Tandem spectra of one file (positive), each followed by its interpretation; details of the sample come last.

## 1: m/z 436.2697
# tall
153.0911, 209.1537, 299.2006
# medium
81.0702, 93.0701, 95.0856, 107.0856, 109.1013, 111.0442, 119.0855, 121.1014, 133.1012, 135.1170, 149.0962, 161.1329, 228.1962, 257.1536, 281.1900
Ion C24H38NO6+, likely [M+NH4]+ of C24H34O6; structure open. Eluted at 11.0 min.
Peak formulas, by exact mass: 81.0702 C6H9+; 93.0701 C7H9+; 95.0856 C7H11+; 107.0856 C8H11+; 109.1013 C8H13+; 111.0442 C6H7O2+; 119.0855 C9H11+; 121.1014 C9H13+; 133.1012 C10H13+; 135.1170 C10H15+; 149.0962 C10H13O+; 153.0911 C9H13O2+; 161.1329 C12H17+; 209.1537 C13H21O2+; 228.1962 C13H26NO2+; 257.1536 C17H21O2+ (loss of C7H17NO4); 299.2006 C20H27O2+ (loss of C4H11NO4)

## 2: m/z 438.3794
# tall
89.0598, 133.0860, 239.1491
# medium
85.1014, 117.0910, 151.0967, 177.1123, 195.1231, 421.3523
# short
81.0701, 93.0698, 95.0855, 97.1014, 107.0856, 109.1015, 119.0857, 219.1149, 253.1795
Ion C23H52NO6+, likely [M+NH4]+ of C23H48O6; structure open. Class: Organooxygen compounds. Eluted at 11.0 min.
Peak formulas, by exact mass: 85.1014 C6H13+; 95.0855 C7H11+; 107.0856 C8H11+; 109.1015 C8H13+; 117.0910 C6H13O2+; 151.0967 C6H15O4+; 195.1231 C8H19O5+; 239.1491 C10H23O6+ (loss of C13H29N); 421.3523 C23H49O6+ (loss of NH3)
Structure candidates for C23H48O6 [M+NH4]+, most likely first: 2-[2-[2-[2-(2-tridecoxyethoxy)ethoxy]ethoxy]ethoxy]ethanol, CCCCCCCCCCCCCOCCOCCOCCOCCOCCO (0.30); other (0.70)

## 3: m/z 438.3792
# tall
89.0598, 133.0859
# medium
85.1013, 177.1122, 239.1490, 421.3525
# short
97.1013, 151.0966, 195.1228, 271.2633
Ion C23H52NO6+, likely [M+NH4]+ of C23H48O6; structure open. Eluted at 11.1 min.
Peak formulas, by exact mass: 85.1013 C6H13+; 151.0966 C6H15O4+; 239.1490 C10H23O6+ (loss of C13H29N); 421.3525 C23H49O6+ (loss of NH3)
Structure candidates for C23H48O6 [M+NH4]+, most likely first: 2-[2-[2-[2-(2-tridecoxyethoxy)ethoxy]ethoxy]ethoxy]ethanol, CCCCCCCCCCCCCOCCOCCOCCOCCOCCO (0.30); other (0.70)

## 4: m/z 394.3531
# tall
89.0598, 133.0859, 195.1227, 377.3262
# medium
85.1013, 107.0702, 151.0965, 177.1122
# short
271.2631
Ion C21H48NO5+, likely [M+NH4]+ of C21H44O5; structure open. Eluted at 11.2 min.
Peak formulas, by exact mass: 85.1013 C6H13+; 107.0702 C4H11O3+; 151.0965 C6H15O4+; 195.1227 C8H19O5+ (loss of C13H29N); 377.3262 C21H45O5+ (loss of NH3)
Structure candidates for C21H44O5 [M+NH4]+, most likely first: 2-[2-[2-(2-tridecoxyethoxy)ethoxy]ethoxy]ethanol, CCCCCCCCCCCCCOCCOCCOCCOCCO (0.13); 2-[2-[2-(2-tridecan-7-yloxyethoxy)ethoxy]ethoxy]ethanol, CCCCCCC(CCCCCC)OCCOCCOCCOCCO (0.06); CCCCCCCCCCCC(C)OCCOCCOCCOCCO (in silico) (0.04); other (0.77)

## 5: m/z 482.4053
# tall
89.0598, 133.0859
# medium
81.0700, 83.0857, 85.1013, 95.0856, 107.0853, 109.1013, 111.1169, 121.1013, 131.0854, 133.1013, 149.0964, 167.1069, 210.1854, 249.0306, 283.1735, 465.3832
Ion C25H56NO7+, likely [M+NH4]+ of C25H52O7; structure open. Eluted at 11.2 min.
Peak formulas, by exact mass: 81.0700 C6H9+; 83.0857 C6H11+; 85.1013 C6H13+; 95.0856 C7H11+; 107.0853 C8H11+; 109.1013 C8H13+; 111.1169 C8H15+; 121.1013 C9H13+; 131.0854 C10H11+; 133.1013 C10H13+; 149.0964 C10H13O+; 167.1069 C10H15O2+; 210.1854 C13H24NO+
Structure candidates for C25H52O7 [M+NH4]+, most likely first: CCCCCCCCCCCCCOCCOCCOCCOCCOCCOCCO (0.17); CC(C)CCCCCCCCCCOCCOCCOCCOCCOCCOCCO (0.03); other (0.80)

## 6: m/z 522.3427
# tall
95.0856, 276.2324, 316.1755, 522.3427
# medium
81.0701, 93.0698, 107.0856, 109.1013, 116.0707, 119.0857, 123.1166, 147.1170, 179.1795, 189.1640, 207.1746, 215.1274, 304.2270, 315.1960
Ion formula C29H48NO7+; adduct and structure open. Eluted at 11.2 min.
Peak formulas, by exact mass: 81.0701 C6H9+; 93.0698 C7H9+; 95.0856 C7H11+; 107.0856 C8H11+; 109.1013 C8H13+; 116.0707 C5H10NO2+; 119.0857 C9H11+; 123.1166 C9H15+; 147.1170 C11H15+; 179.1795 C13H23+; 189.1640 C14H21+; 207.1746 C14H23O+; 215.1274 C11H19O4+; 276.2324 C18H30NO+; 304.2270 C19H30NO2+; 315.1960 C20H27O3+; 316.1755 C15H26NO6+; 522.3427 C29H48NO7+ precursor

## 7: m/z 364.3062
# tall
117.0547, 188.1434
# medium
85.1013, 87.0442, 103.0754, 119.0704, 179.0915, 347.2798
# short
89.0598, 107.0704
Ion formula C19H42NO5+; adduct and structure open. Eluted at 11.2 min.
Peak formulas, by exact mass: 85.1013 C6H13+; 87.0442 C4H7O2+; 103.0754 C5H11O2+; 117.0547 C5H9O3+; 119.0704 C5H11O3+; 179.0915 C7H15O5+ (loss of C12H27N); 188.1434 C13H18N+ (loss of C6H24O5); 347.2798 C19H39O5+ (loss of NH3)

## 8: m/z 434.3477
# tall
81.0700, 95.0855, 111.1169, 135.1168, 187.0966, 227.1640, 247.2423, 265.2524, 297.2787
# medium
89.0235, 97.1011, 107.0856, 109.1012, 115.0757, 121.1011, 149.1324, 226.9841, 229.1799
Ion C23H48NO6+, likely [M+NH4]+ of C23H44O6; structure open. Eluted at 11.4 min.
Peak formulas, by exact mass: 81.0700 C6H9+; 89.0235 C3H5O3+; 95.0855 C7H11+; 97.1011 C7H13+; 107.0856 C8H11+; 109.1012 C8H13+; 111.1169 C8H15+; 115.0757 C6H11O2+; 121.1011 C9H13+; 135.1168 C10H15+; 149.1324 C11H17+; 187.0966 C9H15O4+; 227.1640 C13H23O3+; 229.1799 C13H25O3+; 297.2787 C19H37O2+ (loss of C4H11NO4)

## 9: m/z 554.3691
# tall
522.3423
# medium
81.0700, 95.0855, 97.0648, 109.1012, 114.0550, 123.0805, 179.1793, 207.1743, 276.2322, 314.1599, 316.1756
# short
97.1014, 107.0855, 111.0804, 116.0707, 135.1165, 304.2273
Ion C30H52NO8+, likely [M+H]+ of C30H51NO8; structure open. Eluted at 11.5 min.
Peak formulas, by exact mass: 81.0700 C6H9+; 95.0855 C7H11+; 97.0648 C6H9O+; 109.1012 C8H13+; 114.0550 C5H8NO2+; 116.0707 C5H10NO2+; 123.0805 C8H11O+; 179.1793 C13H23+; 207.1743 C14H23O+; 276.2322 C18H30NO+; 314.1599 C15H24NO6+; 316.1756 C15H26NO6+; 522.3423 C29H48NO7+ (loss of CH4O)

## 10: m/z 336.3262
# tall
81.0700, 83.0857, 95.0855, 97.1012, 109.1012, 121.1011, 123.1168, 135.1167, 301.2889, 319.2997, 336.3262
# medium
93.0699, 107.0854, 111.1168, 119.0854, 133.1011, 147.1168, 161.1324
Ion formula C22H42NO+; adduct and structure open. Eluted at 11.6 min.
Peak formulas, by exact mass: 81.0700 C6H9+; 83.0857 C6H11+; 93.0699 C7H9+; 95.0855 C7H11+; 97.1012 C7H13+; 107.0854 C8H11+; 109.1012 C8H13+; 111.1168 C8H15+; 119.0854 C9H11+; 121.1011 C9H13+; 123.1168 C9H15+; 133.1011 C10H13+; 135.1167 C10H15+; 147.1168 C11H15+ (loss of C11H27NO); 161.1324 C12H17+ (loss of C10H25NO); 301.2889 C22H37+ (loss of H2O + NH3); 319.2997 C22H39O+ (loss of NH3); 336.3262 C22H42NO+ precursor

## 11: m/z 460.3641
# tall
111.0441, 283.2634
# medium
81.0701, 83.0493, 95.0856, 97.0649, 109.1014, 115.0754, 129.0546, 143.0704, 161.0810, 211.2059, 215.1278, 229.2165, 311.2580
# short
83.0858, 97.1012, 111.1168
Ion C25H50NO6+, likely [M+NH4]+ of C25H46O6; structure open. Eluted at 11.7 min.
Peak formulas, by exact mass: 81.0701 C6H9+; 83.0493 C5H7O+; 95.0856 C7H11+; 97.0649 C6H9O+; 97.1012 C7H13+; 109.1014 C8H13+; 111.0441 C6H7O2+; 111.1168 C8H15+; 115.0754 C6H11O2+; 129.0546 C6H9O3+; 143.0704 C7H11O3+; 161.0810 C7H13O4+; 211.2059 C14H27O+; 215.1278 C11H19O4+; 229.2165 C14H29O2+; 283.2634 C18H35O2+ (loss of C7H15NO4); 311.2580 C19H35O3+ (loss of C6H15NO3)

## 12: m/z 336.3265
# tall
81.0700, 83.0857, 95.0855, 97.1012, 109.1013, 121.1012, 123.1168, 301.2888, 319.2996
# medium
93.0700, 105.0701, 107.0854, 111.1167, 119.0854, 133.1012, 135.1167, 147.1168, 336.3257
Ion C22H42NO+, likely [M+H]+ of C22H41NO; structure open. Eluted at 11.8 min.
Peak formulas, by exact mass: 81.0700 C6H9+; 83.0857 C6H11+; 93.0700 C7H9+; 95.0855 C7H11+; 97.1012 C7H13+; 105.0701 C8H9+; 107.0854 C8H11+; 109.1013 C8H13+; 111.1167 C8H15+; 119.0854 C9H11+; 121.1012 C9H13+; 123.1168 C9H15+; 133.1012 C10H13+; 135.1167 C10H15+; 147.1168 C11H15+ (loss of C11H27NO); 301.2888 C22H37+ (loss of H2O + NH3); 319.2996 C22H39O+ (loss of NH3); 336.3257 C22H42NO+ precursor

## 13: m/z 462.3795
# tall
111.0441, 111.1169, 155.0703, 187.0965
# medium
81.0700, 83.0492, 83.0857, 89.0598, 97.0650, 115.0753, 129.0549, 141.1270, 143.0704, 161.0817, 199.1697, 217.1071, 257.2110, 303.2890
Ion C25H52NO6+, likely [M+NH4]+ of C25H48O6; structure open. Eluted at 11.8 min.
Peak formulas, by exact mass: 81.0700 C6H9+; 83.0492 C5H7O+; 83.0857 C6H11+; 97.0650 C6H9O+; 111.0441 C6H7O2+; 111.1169 C8H15+; 115.0753 C6H11O2+; 129.0549 C6H9O3+; 141.1270 C9H17O+; 143.0704 C7H11O3+; 155.0703 C8H11O3+; 161.0817 C7H13O4+; 187.0965 C9H15O4+; 199.1697 C12H23O2+; 217.1071 C10H17O5+; 257.2110 C15H29O3+; 303.2890 C18H39O3+ (loss of C7H13NO3)

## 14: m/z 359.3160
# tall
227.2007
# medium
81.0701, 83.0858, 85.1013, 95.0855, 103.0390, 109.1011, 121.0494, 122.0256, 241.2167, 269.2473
Ion C21H43O4+, likely [M+H]+ of C21H42O4; structure open. Eluted at 11.9 min.
Peak formulas, by exact mass: 81.0701 C6H9+; 83.0858 C6H11+; 85.1013 C6H13+; 95.0855 C7H11+; 103.0390 C4H7O3+; 109.1011 C8H13+; 121.0494 C4H9O4+; 227.2007 C14H27O2+ (loss of C7H16O2); 241.2167 C15H29O2+ (loss of C6H14O2); 269.2473 C17H33O2+ (loss of C4H10O2)

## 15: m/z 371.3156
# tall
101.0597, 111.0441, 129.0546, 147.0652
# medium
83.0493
Neutral formula C22H42O4 ([M+H]+); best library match Di(2-ethylhexyl) adipate, SMILES CCCCC(CC)COC(=O)CCCCC(=O)OCC(CC)CCCC. A positional isomer or stereoisomer could give the same spectrum. Eluted at 11.9 min.
Peak formulas, by exact mass: 83.0493 C5H7O+; 101.0597 C5H9O2+; 111.0441 C6H7O2+; 129.0546 C6H9O3+; 147.0652 C6H11O4+

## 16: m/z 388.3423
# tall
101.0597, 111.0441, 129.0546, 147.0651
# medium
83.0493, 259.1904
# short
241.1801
Ion formula C22H46NO4+; adduct and structure open. Class: Fatty Acyls. Eluted at 12.0 min.
Peak formulas, by exact mass: 83.0493 C5H7O+; 101.0597 C5H9O2+; 111.0441 C6H7O2+; 129.0546 C6H9O3+; 147.0651 C6H11O4+; 259.1904 C14H27O4+ (loss of C8H19N)

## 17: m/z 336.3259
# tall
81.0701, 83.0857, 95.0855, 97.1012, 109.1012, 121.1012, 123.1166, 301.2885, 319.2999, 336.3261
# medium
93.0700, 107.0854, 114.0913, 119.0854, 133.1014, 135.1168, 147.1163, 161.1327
Ion formula C22H42NO+; adduct and structure open. Eluted at 12.0 min.
Peak formulas, by exact mass: 81.0701 C6H9+; 83.0857 C6H11+; 93.0700 C7H9+; 95.0855 C7H11+; 97.1012 C7H13+; 107.0854 C8H11+; 109.1012 C8H13+; 114.0913 C6H12NO+; 119.0854 C9H11+; 121.1012 C9H13+; 123.1166 C9H15+; 133.1014 C10H13+; 135.1168 C10H15+; 147.1163 C11H15+ (loss of C11H27NO); 161.1327 C12H17+ (loss of C10H25NO); 301.2885 C22H37+ (loss of H2O + NH3); 319.2999 C22H39O+ (loss of NH3); 336.3261 C22H42NO+ precursor

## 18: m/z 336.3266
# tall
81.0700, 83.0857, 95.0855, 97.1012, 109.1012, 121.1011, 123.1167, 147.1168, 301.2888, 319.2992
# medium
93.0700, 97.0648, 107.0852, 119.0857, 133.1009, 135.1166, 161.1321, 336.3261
Ion formula C22H42NO+; adduct and structure open. Eluted at 12.1 min.
Peak formulas, by exact mass: 81.0700 C6H9+; 83.0857 C6H11+; 93.0700 C7H9+; 95.0855 C7H11+; 97.0648 C6H9O+; 97.1012 C7H13+; 107.0852 C8H11+; 109.1012 C8H13+; 119.0857 C9H11+; 121.1011 C9H13+; 123.1167 C9H15+; 133.1009 C10H13+; 135.1166 C10H15+; 147.1168 C11H15+ (loss of C11H27NO); 161.1321 C12H17+ (loss of C10H25NO); 301.2888 C22H37+ (loss of H2O + NH3); 319.2992 C22H39O+ (loss of NH3); 336.3261 C22H42NO+ precursor

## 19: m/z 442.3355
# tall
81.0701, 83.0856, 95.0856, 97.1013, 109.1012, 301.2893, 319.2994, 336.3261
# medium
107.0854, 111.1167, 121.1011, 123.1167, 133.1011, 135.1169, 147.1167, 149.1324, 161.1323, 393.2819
C25H48NO3S+ fits the precursor and fragments; [M+H]+ of C25H47NO3S. Structure not assigned. Eluted at 12.1 min.
Peak formulas, by exact mass: 81.0701 C6H9+; 83.0856 C6H11+; 95.0856 C7H11+; 97.1013 C7H13+; 107.0854 C8H11+; 109.1012 C8H13+; 111.1167 C8H15+; 121.1011 C9H13+; 123.1167 C9H15+; 133.1011 C10H13+; 135.1169 C10H15+; 147.1167 C11H15+; 149.1324 C11H17+; 161.1323 C12H17+; 301.2893 C22H37+ (loss of C3H11NO3S); 319.2994 C22H39O+ (loss of C3H9NO2S); 336.3261 C22H42NO+ (loss of C3H6O2S); 393.2819 C24H41O2S+ (loss of CH7NO)

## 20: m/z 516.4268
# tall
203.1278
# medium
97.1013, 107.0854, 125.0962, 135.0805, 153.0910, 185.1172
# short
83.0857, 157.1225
Ion C29H58NO6+, likely [M+NH4]+ of C29H54O6; structure open. Class: Fatty Acyls. Eluted at 12.3 min.
Peak formulas, by exact mass: 97.1013 C7H13+; 107.0854 C8H11+; 125.0962 C8H13O+; 135.0805 C9H11O+; 153.0910 C9H13O2+; 157.1225 C9H17O2+; 185.1172 C10H17O3+; 203.1278 C10H19O4+

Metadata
Source given for the study: environmental samples
Instrument: Q Exactive
Preparation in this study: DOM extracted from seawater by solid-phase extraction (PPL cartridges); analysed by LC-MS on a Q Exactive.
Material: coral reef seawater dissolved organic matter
Extract: solid-phase extraction (PPL)
Method: Q Exactive LC-MS
Setting: coral reef
Project: DOM - Curacao Coral Reef
Tags: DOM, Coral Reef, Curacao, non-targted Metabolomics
